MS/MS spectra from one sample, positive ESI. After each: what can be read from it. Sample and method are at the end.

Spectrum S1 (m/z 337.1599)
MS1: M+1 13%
70.066 , 15 = C4H8N+
84.081 , 2
116.071 , 100 = C5H10NO2+
117.074 , 2
138.055 , 2
186.075 , 4 = C8H12NO4+
204.086 , 3
253.118 , 2
Best ion formula, uncertain: C13H25N2O8+. Estimated probability 0.60. It comes off at 1.6 min. CE 30.
Candidates for C13H24N2O8 [M+H]+, with the chance of each: CC(=O)NC1C(O)OC(CO)C(O)C1OC(C)CNCC(=O)O (0.43); other (0.57)

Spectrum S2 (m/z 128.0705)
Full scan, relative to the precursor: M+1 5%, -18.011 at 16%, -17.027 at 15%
57.045 , 18
69.070 , 13 = C5H9+ (CHNO2 lost)
81.034 , 14 = C5H5O+ (CH5NO lost)
82.066 , 68 = C5H8N+ (CH2O2 lost)
83.061 , 13
84.045 , 21 = C4H6NO+ (C2H4O lost)
100.076 , 28 = C5H10NO+ (CO lost)
109.029 , 19
110.060 , 16 = C6H8NO+ (H2O lost)
128.071 , 100 = C6H10NO2+ precursor
Ion formula C6H10NO2+; adduct and structure open. Estimated probability 1.00. It comes off at 1.7 min. CE 30.

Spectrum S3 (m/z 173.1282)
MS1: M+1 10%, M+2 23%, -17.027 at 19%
60.081 , 2 = C3H10N+
84.045 , 5 = C4H6NO+ (C4H11NO lost)
84.081 , 3 = C5H10N+ (C3H7NO2 lost)
98.985 , 2
100.076 , 2 = C5H10NO+ (C3H7NO lost)
114.055 , 2 = C5H8NO2+ (C3H9N lost)
127.087 , 6 = C6H11N2O+ (C2H6O lost)
128.071 , 5 = C6H10NO2+ (C2H7N lost)
149.940 , 3
173.128 , 100 = C8H17N2O2+ precursor
Ion formula C8H17N2O2+; adduct and structure open. Estimated probability 0.91. It comes off at 1.7 min. CE 30.

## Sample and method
Organism or sample type: Mus musculus
Mass spectrometer: Thermo Q Exactive Orbitrap
Treatment: unilateral ischemia-reperfusion (UIR)
Time: day 21 after surgery
Method: positive mode
Strain: C57BL/6
Material: kidney
This injection: fg-4592(10 mg/kg): 10
Dataset: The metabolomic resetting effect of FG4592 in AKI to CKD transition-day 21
